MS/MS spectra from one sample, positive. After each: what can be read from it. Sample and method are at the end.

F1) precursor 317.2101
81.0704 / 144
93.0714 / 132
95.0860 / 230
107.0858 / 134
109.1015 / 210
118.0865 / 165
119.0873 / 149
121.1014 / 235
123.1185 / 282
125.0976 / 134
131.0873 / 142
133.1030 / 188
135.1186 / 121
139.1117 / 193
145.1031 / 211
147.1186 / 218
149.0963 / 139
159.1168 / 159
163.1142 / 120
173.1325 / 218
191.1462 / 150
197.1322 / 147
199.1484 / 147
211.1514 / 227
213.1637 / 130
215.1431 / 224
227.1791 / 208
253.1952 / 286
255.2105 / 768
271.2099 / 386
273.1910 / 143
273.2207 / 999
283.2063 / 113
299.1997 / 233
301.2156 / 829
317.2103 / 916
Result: The ion is C20H29O3+. Likely class: Prenol lipids. Retention time: 233 s.
Peak assignments: 317.2103: precursor | 299.1997: C20H27O2+ loss of H2O | 273.2207: C19H29O+ loss of CO2 | 255.2105: C19H27+ loss of CH2O3 | 253.1952: C19H25+ loss of CH2O2 + H2O | 227.1791: C17H23+ loss of C3H6O3 | 215.1431: C15H19O+ loss of C5H10O2 | 213.1637: C16H21+ loss of C4H8O3 | 199.1484: C15H19+ loss of C5H10O3 | 197.1322: C15H17+ loss of C5H12O3 | 173.1325: C13H17+ loss of C7H12O3 | 159.1168: C12H15+ loss of C8H14O3 | 149.0963: C10H13O+ loss of C10H16O2 | 139.1117: C9H15O+ loss of C11H14O2 | 109.1015: C8H13+ | 107.0858: C8H11+ | 95.0860: C7H11+ | 81.0704: C6H9+

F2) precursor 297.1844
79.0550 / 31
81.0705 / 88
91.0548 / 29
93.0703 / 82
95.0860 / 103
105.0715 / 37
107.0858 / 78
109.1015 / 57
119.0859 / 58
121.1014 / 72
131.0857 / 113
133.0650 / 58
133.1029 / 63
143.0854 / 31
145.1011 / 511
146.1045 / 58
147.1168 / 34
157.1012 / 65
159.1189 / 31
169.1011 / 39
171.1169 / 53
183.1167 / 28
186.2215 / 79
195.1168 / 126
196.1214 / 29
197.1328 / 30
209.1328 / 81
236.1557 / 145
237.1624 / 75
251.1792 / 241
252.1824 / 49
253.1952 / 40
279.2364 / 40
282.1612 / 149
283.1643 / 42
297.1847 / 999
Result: The ion is C20H25O2+. Likely class: Prenol lipids. Retention time: 236 s.
Peak assignments: 297.1847: precursor | 282.1612: C19H22O2+• | 253.1952: C19H25+ loss of CO2 | 251.1792: C19H23+ loss of CH2O2 | 236.1557: C18H20+• | 209.1328: C16H17+ loss of C4H8O2 | 197.1328: C15H17+ loss of C5H8O2 | 195.1168: C15H15+ loss of C5H10O2 | 183.1167: C14H15+ loss of C6H10O2 | 171.1169: C13H15+ loss of C7H10O2 | 169.1011: C13H13+ loss of C7H12O2 | 157.1012: C12H13+ loss of C8H12O2 | 147.1168: C11H15+ loss of C9H10O2 | 145.1011: C11H13+ loss of C9H12O2 | 143.0854: C11H11+ loss of C9H14O2 | 133.0650: C9H9O+ loss of C11H16O | 131.0857: C10H11+ loss of C10H14O2 | 119.0859: C9H11+ loss of C11H14O2 | 109.1015: C8H13+ loss of C12H12O2 | 107.0858: C8H11+ loss of C12H14O2 | 95.0860: C7H11+ | 93.0703: C7H9+ | 91.0548: C7H7+ | 81.0705: C6H9+ | 79.0550: C6H7+

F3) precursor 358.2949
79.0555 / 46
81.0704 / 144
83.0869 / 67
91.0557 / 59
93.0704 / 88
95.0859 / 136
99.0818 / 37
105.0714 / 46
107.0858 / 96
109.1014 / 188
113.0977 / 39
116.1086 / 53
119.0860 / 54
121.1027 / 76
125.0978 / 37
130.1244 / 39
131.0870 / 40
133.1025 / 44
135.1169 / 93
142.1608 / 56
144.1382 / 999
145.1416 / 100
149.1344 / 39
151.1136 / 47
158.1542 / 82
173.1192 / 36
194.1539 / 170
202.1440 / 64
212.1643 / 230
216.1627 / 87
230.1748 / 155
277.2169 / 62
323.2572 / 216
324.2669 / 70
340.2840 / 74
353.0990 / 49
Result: The ion is C20H40NO4+. Retention time: 236 s.
Peak assignments: 340.2840: C20H38NO3+ loss of H2O | 323.2572: C20H35O3+ loss of H2O + NH3 | 277.2169: C18H29O2+ loss of C2H11NO2 | 230.1748: C12H24NO3+ loss of C8H16O | 212.1643: C12H22NO2+ loss of C8H18O2 | 202.1440: C10H20NO3+ loss of C10H20O | 194.1539: C12H20NO+ loss of C8H20O3 | 158.1542: C9H20NO+ | 119.0860: C9H11+ | 109.1014: C8H13+ | 107.0858: C8H11+ | 95.0859: C7H11+ | 93.0704: C7H9+ | 81.0704: C6H9+

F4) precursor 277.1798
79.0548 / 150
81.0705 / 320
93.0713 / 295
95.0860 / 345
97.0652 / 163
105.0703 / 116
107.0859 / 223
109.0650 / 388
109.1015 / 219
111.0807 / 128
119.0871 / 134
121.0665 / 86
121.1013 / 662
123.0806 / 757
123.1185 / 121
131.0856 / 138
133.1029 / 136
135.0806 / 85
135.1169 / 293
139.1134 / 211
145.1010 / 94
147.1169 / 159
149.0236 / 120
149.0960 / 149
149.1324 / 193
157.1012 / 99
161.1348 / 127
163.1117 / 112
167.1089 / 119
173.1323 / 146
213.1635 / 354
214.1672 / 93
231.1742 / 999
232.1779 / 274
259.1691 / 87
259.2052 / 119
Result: Level 3: related to the [M+H-H2O]+ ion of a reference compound, C=C1CCC2C(C)(C(=O)O)CCCC2(C)C1CCC(=CCO)CO, with -C3H6 (-42.0470 Da). Ion formula C17H25O3+. Treat the relationship as a lead only. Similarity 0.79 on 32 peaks. Retention time: 238 s.
Peak assignments: 259.1691: C17H23O2+ loss of H2O | 231.1742: C16H23O+ loss of CH2O2 | 213.1635: C16H21+ loss of CH2O2 + H2O | 173.1323: C13H17+ loss of C4H8O3 | 163.1117: C11H15O+ loss of C6H10O2 | 157.1012: C12H13+ loss of C5H12O3 | 149.1324: C11H17+ loss of C6H8O3 | 149.0960: C10H13O+ loss of C7H12O2 | 147.1169: C11H15+ loss of C6H10O3 | 145.1010: C11H13+ loss of C6H12O3 | 135.0806: C9H11O+ loss of C8H14O2 | 131.0856: C10H11+ loss of C7H14O3 | 123.0806: C8H11O+ loss of C9H14O2 | 109.1015: C8H13+ loss of C9H12O3 | 109.0650: C7H9O+ loss of C10H16O2 | 107.0859: C8H11+ loss of C9H14O3 | 105.0703: C8H9+ loss of C9H16O3 | 97.0652: C6H9O+ loss of C11H16O2 | 95.0860: C7H11+ loss of C10H14O3 | 81.0705: C6H9+ loss of C11H16O3 | 79.0548: C6H7+ loss of C11H18O3

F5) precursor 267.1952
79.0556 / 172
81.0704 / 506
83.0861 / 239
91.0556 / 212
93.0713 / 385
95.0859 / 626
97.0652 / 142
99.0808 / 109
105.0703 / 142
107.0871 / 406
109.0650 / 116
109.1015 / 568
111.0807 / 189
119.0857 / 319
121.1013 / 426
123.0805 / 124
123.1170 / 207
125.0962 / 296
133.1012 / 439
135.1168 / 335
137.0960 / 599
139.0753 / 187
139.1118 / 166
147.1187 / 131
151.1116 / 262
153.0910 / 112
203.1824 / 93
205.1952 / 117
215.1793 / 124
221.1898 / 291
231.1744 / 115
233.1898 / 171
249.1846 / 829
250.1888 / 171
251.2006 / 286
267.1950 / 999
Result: Likely formula C16H26O3 ([M+H]+, ion C16H27O3+). Retention time: 238 s.
Peak assignments: 267.1950: precursor | 249.1846: C16H25O2+ loss of H2O | 231.1744: C16H23O+ loss of 2 H2O | 221.1898: C15H25O+ loss of CH2O2 | 205.1952: C15H25+ loss of CH2O3 | 153.0910: C9H13O2+ loss of C7H14O | 151.1116: C10H15O+ loss of C6H12O2 | 139.1118: C9H15O+ loss of C7H12O2 | 139.0753: C8H11O2+ loss of C8H16O | 137.0960: C9H13O+ loss of C7H14O2 | 125.0962: C8H13O+ loss of C8H14O2 | 123.1170: C9H15+ loss of C7H12O3 | 123.0805: C8H11O+ loss of C8H16O2 | 119.0857: C9H11+ loss of C7H16O3 | 111.0807: C7H11O+ loss of C9H16O2 | 109.1015: C8H13+ loss of C8H14O3 | 109.0650: C7H9O+ loss of C9H18O2 | 105.0703: C8H9+ loss of C8H18O3 | 99.0808: C6H11O+ loss of C10H16O2 | 97.0652: C6H9O+ loss of C10H18O2 | 95.0859: C7H11+ loss of C9H16O3 | 83.0861: C6H11+ loss of C10H16O3 | 81.0704: C6H9+ loss of C10H18O3
Candidates for C16H26O3 [M+H]+, with the chance of each: 9-(5-propylfuran-2-yl)nonanoic acid, CCCc1ccc(CCCCCCCCC(=O)O)o1: 0.15 | 5-Butyl-2-furanoctanoic acid, CCCCc1ccc(CCCCCCCC(=O)O)o1: 0.13 | none of these: 0.72

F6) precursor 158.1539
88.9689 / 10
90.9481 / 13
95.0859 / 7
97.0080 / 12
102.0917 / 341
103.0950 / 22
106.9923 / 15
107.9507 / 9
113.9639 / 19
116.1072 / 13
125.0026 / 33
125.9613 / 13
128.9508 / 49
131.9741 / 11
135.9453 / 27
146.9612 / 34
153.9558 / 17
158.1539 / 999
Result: Likely formula C9H19NO ([M+H]+, ion C9H20NO+). Retention time: 239 s.
Peak assignments: 158.1539: precursor | 102.0917: C5H12NO+ loss of C4H8

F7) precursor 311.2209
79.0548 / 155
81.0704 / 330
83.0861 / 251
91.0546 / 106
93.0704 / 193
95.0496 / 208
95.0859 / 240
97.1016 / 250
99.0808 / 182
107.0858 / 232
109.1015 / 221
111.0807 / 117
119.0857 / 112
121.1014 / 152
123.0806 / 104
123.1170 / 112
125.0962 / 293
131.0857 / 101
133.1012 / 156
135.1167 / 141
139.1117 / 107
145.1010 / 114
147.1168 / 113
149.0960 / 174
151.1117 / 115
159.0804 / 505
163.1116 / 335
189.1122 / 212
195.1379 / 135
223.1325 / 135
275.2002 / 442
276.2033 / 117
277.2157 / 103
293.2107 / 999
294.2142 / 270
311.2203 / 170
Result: The ion is C18H31O4+. Retention time: 240 s.
Peak assignments: 311.2203: precursor | 293.2107: C18H29O3+ loss of H2O | 275.2002: C18H27O2+ loss of 2 H2O | 223.1325: C13H19O3+ loss of C5H12O | 195.1379: C12H19O2+ loss of C6H12O2 | 189.1122: C9H17O4+ loss of C9H14 | 163.1116: C11H15O+ loss of C7H16O3 | 159.0804: C11H11O+ loss of C7H20O3 | 151.1117: C10H15O+ loss of C8H16O3 | 149.0960: C10H13O+ loss of C8H18O3 | 147.1168: C11H15+ loss of C7H16O4 | 145.1010: C11H13+ loss of C7H18O4 | 139.1117: C9H15O+ loss of C9H16O3 | 131.0857: C10H11+ loss of C8H20O4 | 125.0962: C8H13O+ loss of C10H18O3 | 123.1170: C9H15+ loss of C9H16O4 | 123.0806: C8H11O+ loss of C10H20O3 | 119.0857: C9H11+ loss of C9H20O4 | 111.0807: C7H11O+ | 109.1015: C8H13+ | 107.0858: C8H11+ | 99.0808: C6H11O+ | 97.1016: C7H13+ | 95.0859: C7H11+ | 95.0496: C6H7O+ | 93.0704: C7H9+ | 91.0546: C7H7+ | 83.0861: C6H11+ | 81.0704: C6H9+ | 79.0548: C6H7+

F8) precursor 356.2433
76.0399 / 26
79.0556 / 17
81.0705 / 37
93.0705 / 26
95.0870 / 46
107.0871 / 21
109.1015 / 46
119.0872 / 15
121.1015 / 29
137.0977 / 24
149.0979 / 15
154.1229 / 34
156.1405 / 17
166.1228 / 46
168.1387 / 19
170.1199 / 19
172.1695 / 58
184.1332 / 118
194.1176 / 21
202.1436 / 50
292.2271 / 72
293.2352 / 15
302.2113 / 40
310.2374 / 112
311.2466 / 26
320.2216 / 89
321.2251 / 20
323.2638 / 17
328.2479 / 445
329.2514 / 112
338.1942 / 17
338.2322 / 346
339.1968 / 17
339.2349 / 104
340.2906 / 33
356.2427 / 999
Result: The ion is C19H34NO5+. Retention time: 244 s.
Peak assignments: 356.2427: precursor | 338.2322: C19H32NO4+ loss of H2O | 328.2479: C18H34NO4+ loss of CO | 320.2216: C19H30NO3+ loss of 2 H2O | 310.2374: C18H32NO3+ loss of CH2O2 | 302.2113: C19H28NO2+ loss of 3 H2O | 292.2271: C18H30NO2+ loss of CH2O2 + H2O | 202.1436: C10H20NO3+ loss of C9H14O2 | 194.1176: C11H16NO2+ loss of C8H18O3 | 184.1332: C10H18NO2+ loss of C9H16O3 | 172.1695: C10H22NO+ loss of C9H12O4 | 168.1387: C10H18NO+ loss of C9H16O4 | 166.1228: C10H16NO+ loss of C9H18O4 | 154.1229: C9H16NO+ | 109.1015: C8H13+ | 93.0705: C7H9+ | 81.0705: C6H9+ | 76.0399: C2H6NO2+

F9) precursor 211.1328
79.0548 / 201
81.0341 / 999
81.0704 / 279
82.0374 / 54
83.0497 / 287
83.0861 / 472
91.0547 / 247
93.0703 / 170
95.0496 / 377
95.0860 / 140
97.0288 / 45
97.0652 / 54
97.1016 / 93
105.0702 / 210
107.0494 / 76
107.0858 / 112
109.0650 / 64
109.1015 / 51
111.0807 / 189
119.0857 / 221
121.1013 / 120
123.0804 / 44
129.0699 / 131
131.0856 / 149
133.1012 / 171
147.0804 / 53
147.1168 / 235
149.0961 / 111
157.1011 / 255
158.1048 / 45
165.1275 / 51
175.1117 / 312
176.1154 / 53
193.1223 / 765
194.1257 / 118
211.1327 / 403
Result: The ion is C12H19O3+. Retention time: 246 s.
Peak assignments: 211.1327: precursor | 193.1223: C12H17O2+ loss of H2O | 175.1117: C12H15O+ loss of 2 H2O | 165.1275: C11H17O+ loss of CH2O2 | 157.1011: C12H13+ loss of 3 H2O | 149.0961: C10H13O+ loss of C2H6O2 | 147.1168: C11H15+ loss of CH2O2 + H2O | 147.0804: C10H11O+ loss of C2H8O2 | 131.0856: C10H11+ loss of C2H8O3 | 129.0699: C10H9+ loss of C2H10O3 | 123.0804: C8H11O+ loss of C4H8O2 | 119.0857: C9H11+ loss of C3H8O3 | 111.0807: C7H11O+ loss of C5H8O2 | 109.1015: C8H13+ loss of C4H6O3 | 109.0650: C7H9O+ loss of C5H10O2 | 107.0858: C8H11+ loss of C4H8O3 | 107.0494: C7H7O+ loss of C5H12O2 | 105.0702: C8H9+ loss of C4H10O3 | 97.1016: C7H13+ loss of C5H6O3 | 97.0652: C6H9O+ loss of C6H10O2 | 97.0288: C5H5O2+ loss of C7H14O | 95.0860: C7H11+ loss of C5H8O3 | 95.0496: C6H7O+ loss of C6H12O2 | 93.0703: C7H9+ loss of C5H10O3 | 91.0547: C7H7+ loss of C5H12O3 | 83.0861: C6H11+ loss of C6H8O3 | 83.0497: C5H7O+ loss of C7H12O2 | 81.0704: C6H9+ loss of C6H10O3 | 81.0341: C5H5O+ loss of C7H14O2 | 79.0548: C6H7+ loss of C6H12O3

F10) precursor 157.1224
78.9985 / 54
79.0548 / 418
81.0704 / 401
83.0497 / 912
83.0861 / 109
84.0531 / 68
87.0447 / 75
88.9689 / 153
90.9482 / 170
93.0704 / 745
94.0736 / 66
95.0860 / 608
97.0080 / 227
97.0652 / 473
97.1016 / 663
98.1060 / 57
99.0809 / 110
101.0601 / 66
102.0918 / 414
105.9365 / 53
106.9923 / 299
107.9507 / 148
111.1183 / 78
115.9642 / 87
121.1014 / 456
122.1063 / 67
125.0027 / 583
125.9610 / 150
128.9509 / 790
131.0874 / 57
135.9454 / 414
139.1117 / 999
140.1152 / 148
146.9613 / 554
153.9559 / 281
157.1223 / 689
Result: Likely formula C9H16O2 ([M+H]+, ion C9H17O2+). Retention time: 246 s.
Peak assignments: 157.1223: precursor | 139.1117: C9H15O+ loss of H2O | 101.0601: C5H9O2+ loss of C4H8 | 99.0809: C6H11O+ loss of C3H6O | 97.1016: C7H13+ loss of C2H4O2 | 97.0652: C6H9O+ loss of C3H8O | 95.0860: C7H11+ loss of C2H6O2 | 93.0704: C7H9+ loss of C2H8O2 | 87.0447: C4H7O2+ loss of C5H10 | 83.0861: C6H11+ loss of C3H6O2 | 83.0497: C5H7O+ loss of C4H10O | 81.0704: C6H9+ loss of C3H8O2 | 79.0548: C6H7+ loss of C3H10O2
Candidates for C9H16O2 [M+H]+, with the chance of each: Delta-nonalactone, CCCCC1CCCC(=O)O1: 0.29 | -Nonanolactone, CCCCCC1CCC(=O)O1: 0.10 | 3-Methyl-4-octanolide, CCCCC1OC(=O)CC1C: 0.03 | none of these: 0.58

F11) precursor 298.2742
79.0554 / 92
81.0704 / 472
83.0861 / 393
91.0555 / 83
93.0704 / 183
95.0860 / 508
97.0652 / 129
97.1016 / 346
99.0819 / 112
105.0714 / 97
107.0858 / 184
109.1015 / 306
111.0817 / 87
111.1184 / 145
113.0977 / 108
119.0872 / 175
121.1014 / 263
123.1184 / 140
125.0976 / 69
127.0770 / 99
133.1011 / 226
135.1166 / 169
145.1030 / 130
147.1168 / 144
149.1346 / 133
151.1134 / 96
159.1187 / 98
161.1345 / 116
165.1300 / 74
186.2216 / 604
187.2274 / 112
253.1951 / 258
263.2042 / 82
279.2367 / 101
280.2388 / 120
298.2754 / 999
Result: The ion is C18H36NO2+. Retention time: 251 s.
Peak assignments: 298.2754: precursor | 186.2216: C12H28N+ loss of C6H8O2 | 147.1168: C11H15+ loss of C7H21NO2 | 109.1015: C8H13+ loss of C10H23NO2 | 107.0858: C8H11+ loss of C10H25NO2 | 97.1016: C7H13+ | 97.0652: C6H9O+ | 95.0860: C7H11+ | 93.0704: C7H9+ | 91.0555: C7H7+ | 83.0861: C6H11+ | 81.0704: C6H9+ | 79.0554: C6H7+
Candidates for C18H35NO2 [M+H]+, with the chance of each: CCCCCCCCCCCCNC(=O)CCCC(C)=O (in silico): 0.06 | none of these: 0.94

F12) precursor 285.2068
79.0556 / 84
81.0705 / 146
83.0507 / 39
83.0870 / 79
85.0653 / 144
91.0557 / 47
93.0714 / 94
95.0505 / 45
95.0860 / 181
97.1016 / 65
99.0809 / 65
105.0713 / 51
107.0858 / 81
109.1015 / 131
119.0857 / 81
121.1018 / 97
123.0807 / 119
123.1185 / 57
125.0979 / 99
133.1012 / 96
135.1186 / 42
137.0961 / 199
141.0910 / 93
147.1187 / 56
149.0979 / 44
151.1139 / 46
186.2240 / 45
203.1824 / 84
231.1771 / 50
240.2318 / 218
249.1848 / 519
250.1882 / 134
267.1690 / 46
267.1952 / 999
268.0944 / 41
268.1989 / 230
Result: The ion is C16H29O4+. Retention time: 252 s.
Peak assignments: 267.1952: C16H27O3+ loss of H2O | 249.1848: C16H25O2+ loss of 2 H2O | 141.0910: C8H13O2+ loss of C8H16O2 | 137.0961: C9H13O+ loss of C7H16O3 | 123.0807: C8H11O+ loss of C8H18O3 | 119.0857: C9H11+ loss of C7H18O4 | 109.1015: C8H13+ loss of C8H16O4 | 107.0858: C8H11+ loss of C8H18O4 | 99.0809: C6H11O+ loss of C10H18O3 | 97.1016: C7H13+ loss of C9H16O4 | 95.0860: C7H11+ loss of C9H18O4 | 85.0653: C5H9O+ | 81.0705: C6H9+

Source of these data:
Species named by the depositors: Homo sapiens
Acquired on: Q Exactive
Preparation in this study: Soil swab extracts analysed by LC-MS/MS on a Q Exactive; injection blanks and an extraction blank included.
Setting: pine forest
Health: post rupture
Time: 14 days since placement
Material: soil beneath corpse left hip
Treatment: corpse decomposition
Data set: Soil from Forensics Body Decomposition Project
